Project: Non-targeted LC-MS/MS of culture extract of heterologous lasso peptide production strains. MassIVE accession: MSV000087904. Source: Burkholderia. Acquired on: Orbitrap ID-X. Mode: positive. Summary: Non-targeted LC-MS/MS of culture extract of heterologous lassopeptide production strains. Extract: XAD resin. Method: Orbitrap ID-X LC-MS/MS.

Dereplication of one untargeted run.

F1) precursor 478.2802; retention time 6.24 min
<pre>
peak 73.0281 17 C3H5O2+
peak 87.0438 16 C4H7O2+
peak 89.0594 67
peak 98.0597 67 C5H8NO+
peak 128.1067 14 C7H14NO+
peak 133.0857 27
peak 154.0860 25 C8H12NO2+
peak 208.1332 35 C12H18NO2+
peak 316.2275 17 C20H30NO2+ (loss of C6H10O5)
peak 478.2799 100 C26H40NO7+ precursor
</pre>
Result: Composition C26H40NO7+; not identified further. (p = 0.99)

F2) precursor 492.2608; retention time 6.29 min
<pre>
peak 98.0600 40 C5H8NO+
peak 128.1071 15 C7H14NO+
peak 154.0865 16 C8H12NO2+
peak 202.1209 40
peak 206.0793 100
peak 208.1338 19 C12H18NO2+
peak 246.1473 94
peak 250.1447 14 C14H20NO3+
peak 304.1922 62 C18H26NO3+ (loss of C8H12O5)
peak 492.2597 30 C26H38NO8+ precursor
</pre>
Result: Tentative composition C26H38NO8+. Possibly formed in the source. (p = 0.50)

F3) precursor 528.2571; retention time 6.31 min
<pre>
peak 98.0600 7 C5H8NO+
peak 99.0439 5 C5H7O2+
peak 150.0912 3
peak 154.0862 6 C8H12NO2+
peak 208.1333 14 C12H18NO2+
peak 398.1943 22 C21H29NNaO5+ (loss of C6H10O3)
peak 428.2441 6 C25H34NO5+ (loss of C2H5NaO3)
peak 450.2251 11 C25H33NNaO5+ (loss of C2H6O3)
peak 468.2355 96 C25H35NNaO6+ (loss of C2H4O2)
peak 528.2560 100 C27H39NNaO8+ precursor
</pre>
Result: Ion C27H39NNaO8+, likely [M+Na]+ of C27H39NO8; structure open. (p = 0.97)

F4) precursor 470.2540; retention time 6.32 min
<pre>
peak 98.0601 72 C5H8NO+
peak 99.0441 31 C5H7O2+
peak 110.0965 55 C7H12N+
peak 128.1070 62 C7H14NO+
peak 136.0758 43 C8H10NO+
peak 154.0863 100 C8H12NO2+
peak 159.0806 63 C11H11O+
peak 175.0757 32 C11H11O2+
peak 208.1334 36 C12H18NO2+
peak 410.2326 88 C25H32NO4+ (loss of C2H4O2)
</pre>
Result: Composition C27H36NO6+; not identified further. (p = 0.99)

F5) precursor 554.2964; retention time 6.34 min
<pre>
peak 98.0601 46 C5H8NO+
peak 150.0915 8 C9H12NO+
peak 154.0864 21 C8H12NO2+
peak 208.1335 10 C12H18NO2+
peak 268.1551 9 C14H22NO4+
peak 332.2225 77 C20H30NO3+
peak 458.2543 11 C26H36NO6+ (loss of C2H8O4)
peak 476.2644 15 C26H38NO7+ (loss of C2H6O3)
peak 494.2746 100 C26H40NO8+ (loss of C2H4O2)
peak 554.2960 8 C28H44NO10+ precursor
</pre>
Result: Composition C28H44NO10+; not identified further. (p = 0.99)

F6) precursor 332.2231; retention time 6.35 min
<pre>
peak 81.0698 18 C6H9+
peak 93.0698 21 C7H9+
peak 95.0854 24 C7H11+
peak 98.0600 100 C5H8NO+
peak 105.0698 21 C8H9+
peak 107.0854 21 C8H11+
peak 123.0804 11 C8H11O+
peak 145.1013 10 C11H13+ (loss of C9H17NO3)
peak 159.1170 18 C12H15+ (loss of C8H15NO3)
peak 332.2232 31 C20H30NO3+ precursor
</pre>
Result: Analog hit: Androisoxazole | CC12Cc3conc3CC1CCC1C2CCC2(C)C1CCC2(C)O | [M+H]+ | delta +1.9793 | +O -CH2. That gives C20H29NO3 ([M+H]+). The scaffold is a hypothesis. Co-elutes with F5, which gives this ion as a fragment: possibly formed in the source.

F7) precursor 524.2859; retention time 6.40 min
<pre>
peak 98.0599 74 C5H8NO+
peak 110.0963 16 C7H12N+
peak 128.1069 27 C7H14NO+
peak 154.0862 55 C8H12NO2+
peak 208.1332 17 C12H18NO2+
peak 268.1545 27 C14H22NO4+
peak 332.2221 18 C20H30NO3+ (loss of C7H12O6)
peak 428.2432 27 C25H34NO5+ (loss of C2H8O4)
peak 446.2535 87 C25H36NO6+ (loss of C2H6O3)
peak 464.2636 100 C25H38NO7+ (loss of C2H4O2)
</pre>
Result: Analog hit: a known compound | CC(=O)OC(C)C=CC(=O)NC1CC(C)C(CC=C(C)C=CC2OC(C)(O)CC3(CO3)C2O)OC1C | [M+H-H2O]+ | delta +34.0055 | +H2O2. Ion formula C27H42NO9+. The formula is firmer than the structure.

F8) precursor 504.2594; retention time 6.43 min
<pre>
peak 89.0594 33
peak 98.0598 34 C5H8NO+
peak 99.0438 11 C5H7O2+
peak 128.1068 10 C7H14NO+
peak 133.0858 18
peak 154.0862 17 C8H12NO2+
peak 175.0754 100 C11H11O2+
peak 208.1334 15 C12H18NO2+
peak 223.1569 10 C13H21NO2+•
peak 268.1550 10 C14H22NO4+
</pre>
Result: Composition C27H38NO8+; not identified further. (p = 0.94)

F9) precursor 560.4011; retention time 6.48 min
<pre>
peak 87.0440 17 C4H7O2+
peak 89.0597 100 C4H9O2+
peak 101.0597 25 C5H9O2+
peak 103.0754 49 C5H11O2+
peak 133.0861 30
peak 147.1018 26 C7H15O3+
peak 161.1176 12 C8H17O3+
peak 205.1442 12 C10H21O4+
peak 248.1268 13
peak 500.2630 14
</pre>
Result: Ion C26H58NO11+, likely [M+NH4]+ of C26H54O11; structure open. Class: Organooxygen compounds. (p = 0.92)

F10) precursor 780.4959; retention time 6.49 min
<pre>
peak 87.0440 77 C4H7O2+
peak 89.0596 42 C4H9O2+
peak 101.0597 12 C5H9O2+
peak 103.0389 100 C4H7O3+
peak 117.0546 41 C5H9O3+
peak 131.0704 8 C6H11O3+
peak 133.0860 37
peak 147.0652 8 C6H11O4+
peak 161.0809 6 C7H13O4+
peak 177.1127 9 C8H17O4+
</pre>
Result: Ion C35H74NO17+, likely [M+NH4]+ of C35H70O17; structure open. (p = 0.96).
Candidates for C35H70O17 [M+NH4]+, with the chance of each: COCCOCCOCCOCCOCCOCCOCCOCCOCCOCCOCCOCCOCCOCCOCC(=O)OC(C)(C)C, p=0.34; CC(C)(C)OC(=O)CCOCCOCCOCCOCCOCCOCCOCCOCCOCCOCCOCCOCCOCCOCCO, p=0.04; not listed, p=0.62

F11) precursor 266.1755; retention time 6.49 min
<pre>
peak 55.0544 11 C4H7+
peak 93.0700 21 C7H9+ (loss of C8H15NO3)
peak 98.0601 100 C5H8NO+ (loss of C10H16O2)
peak 99.0441 17 C5H7O2+ (loss of C10H17NO)
peak 107.0856 33 C8H11+ (loss of C7H13NO3)
peak 109.1013 46 C8H13+ (loss of C7H11NO3)
peak 110.0965 8 C7H12N+ (loss of C8H12O3)
peak 111.0806 23 C7H11O+ (loss of C8H13NO2)
peak 154.0864 12 C8H12NO2+ (loss of C7H12O)
peak 266.1754 20 C15H24NO3+ precursor
</pre>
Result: Composition C15H24NO3+; not identified further. (p = 1.00)

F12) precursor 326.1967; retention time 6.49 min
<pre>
peak 93.0700 28 C7H9+
peak 98.0601 100 C5H8NO+
peak 99.0442 40 C5H7O2+
peak 107.0856 40 C8H11+
peak 109.1013 61 C8H13+
peak 110.0965 26 C7H12N+
peak 111.0806 24 C7H11O+
peak 154.0865 22 C8H12NO2+ (loss of C9H16O3)
peak 248.1651 20 C15H22NO2+ (loss of C2H6O3)
peak 266.1757 85 C15H24NO3+ (loss of C2H4O2)
</pre>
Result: Composition C17H28NO5+; not identified further. (p = 0.99)

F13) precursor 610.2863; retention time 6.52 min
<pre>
peak 98.0600 97 C5H8NO+
peak 110.0964 35 C7H12N+
peak 128.1070 39 C7H14NO+
peak 154.0863 71 C8H12NO2+
peak 180.1385 33 C11H18NO+
peak 268.1549 42 C14H22NO4+
peak 316.2277 45 C20H30NO2+
peak 478.2799 70 C26H40NO7+ (loss of C4H4O5)
peak 506.2745 100 C27H40NO8+ (loss of C3H4O4)
peak 550.2646 52 C28H40NO10+ (loss of C2H4O2)
</pre>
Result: Composition C30H44NO12+; not identified further. (p = 0.97)

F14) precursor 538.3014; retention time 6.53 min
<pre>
peak 89.0596 30 C4H9O2+
peak 98.0599 100 C5H8NO+
peak 103.0389 39 C4H7O3+
peak 128.1070 28 C7H14NO+
peak 154.0865 58 C8H12NO2+
peak 208.1338 31 C12H18NO2+
peak 268.1558 34
peak 316.2288 52
peak 460.2710 28 C26H38NO6+ (loss of C2H6O3)
peak 478.2815 80 C26H40NO7+ (loss of C2H4O2)
</pre>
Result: Ion C28H44NO9+, likely [M+H]+ of C28H43NO9; structure open. (p = 0.93).
Candidates for C28H43NO9 [M+H]+, with the chance of each: CC(=O)OC(C)C=CC(=O)NC1CC(C)C(CC=C(C)C=CC2CC(O)(CO)CC(CC(=O)O)O2)OC1C (in silico), p=0.06; CCC(=O)OC(C)C=CC(=O)NC1CC(C)C(CC=C(C)C=CC2OC(C)(O)C(O)C3(CO3)C2O)OC1C, p=0.06; CC(=O)OC(C)C=CC(=O)NC1CC(C)C(CC=C(C)C=CC2OC(CC(=O)O)CC(CO)C2O)OC1C, p=0.04; not listed, p=0.84

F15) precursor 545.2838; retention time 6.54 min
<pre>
peak 73.0279 17 C3H5O2+
peak 87.0435 18 C4H7O2+
peak 89.0591 76
peak 133.0852 39
peak 370.1987 100 C20H29NNaO4+ (loss of C7H13NO4)
peak 430.2204 22 C22H33NNaO6+ (loss of C5H9NO2)
peak 467.2514 54 C25H36N2NaO5+ (loss of C2H6O3)
peak 485.2614 78 C25H38N2NaO6+ (loss of C2H4O2)
peak 527.2722 9 C27H40N2NaO7+ (loss of H2O)
peak 545.2827 85 C27H42N2NaO8+ precursor
</pre>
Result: Composition C27H42N2NaO8+; not identified further. This ion alone may not settle the call. (p = 0.93)

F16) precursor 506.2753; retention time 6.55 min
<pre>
peak 98.0601 100 C5H8NO+
peak 110.0965 22 C7H12N+
peak 128.1071 34 C7H14NO+
peak 154.0863 62 C8H12NO2+
peak 208.1333 31 C12H18NO2+
peak 268.1546 22 C14H22NO4+
peak 318.2063 73 C19H28NO3+ (loss of C8H12O5)
peak 319.2141 22
peak 428.2450 25 C25H34NO5+ (loss of C2H6O3)
peak 446.2538 95 C25H36NO6+ (loss of C2H4O2)
</pre>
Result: Level 3: related to the [M+H-H2O]+ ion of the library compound, CC(=O)OC(C)C=CC(=O)NC1CC(C)C(CC=C(C)C=CC2OC(C)(O)CC3(CO3)C2O)OC1C, with +O (+15.9949 Da). That gives C27H40NO8+. Treat the relationship as a lead only. May be an in-source fragment of F13.

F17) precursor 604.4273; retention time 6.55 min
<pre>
peak 87.0446 16 C4H7O2+
peak 89.0602 100 C4H9O2+
peak 101.0604 26 C5H9O2+
peak 103.0760 42 C5H11O2+
peak 133.0869 33
peak 147.1028 31
peak 161.1185 7
peak 191.1296 8
peak 205.1455 8
peak 249.1723 5
</pre>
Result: Ion C28H62NO12+, likely [M+NH4]+ of C28H58O12; structure open. Class: Organooxygen compounds. (p = 0.94)

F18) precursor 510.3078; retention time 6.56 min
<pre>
peak 74.0600 83 C3H8NO+
peak 98.0600 59 C5H8NO+
peak 99.0441 27 C5H7O2+
peak 110.0964 29 C7H12N+
peak 128.1070 100 C7H14NO+
peak 141.0547 23 C7H9O3+
peak 236.2015 23 C15H26NO+
peak 316.2280 63 C20H30NO2+ (loss of C7H14O6)
peak 334.2385 26 C20H32NO3+ (loss of C7H12O5)
peak 492.2961 40 C27H42NO7+ (loss of H2O)
</pre>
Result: Composition C27H44NO8+; not identified further. (p = 1.00)

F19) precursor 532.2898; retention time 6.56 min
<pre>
peak 87.0436 11 C4H7O2+
peak 89.0593 25
peak 133.0854 12
peak 199.0572 15 C7H12NaO5+
peak 332.2189 8 C18H31NNaO3+
peak 356.2193 100 C20H31NNaO3+ (loss of C7H12O5)
peak 412.2462 8 C23H35NNaO4+ (loss of C4H8O4)
peak 426.2616 13 C24H37NNaO4+ (loss of C3H6O4)
peak 430.2564 27 C23H37NNaO5+ (loss of C4H6O3)
peak 532.2874 68 C27H43NNaO8+ precursor
</pre>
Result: Composition C27H43NNaO8+; not identified further. This ion alone may not settle the call. (p = 0.98)

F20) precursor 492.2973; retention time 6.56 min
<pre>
peak 74.0598 29 C3H8NO+
peak 89.0595 29
peak 98.0598 99 C5H8NO+
peak 99.0438 25 C5H7O2+
peak 110.0962 27 C7H12N+
peak 128.1069 56 C7H14NO+
peak 154.0862 49 C8H12NO2+
peak 208.1333 41 C12H18NO2+
peak 316.2286 34 C20H30NO2+ (loss of C7H12O5)
peak 492.2968 100 C27H42NO7+ precursor
</pre>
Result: Composition C27H42NO7+; not identified further. (p = 1.00) Co-elutes with F18, which gives this ion as a fragment: possibly formed in the source.
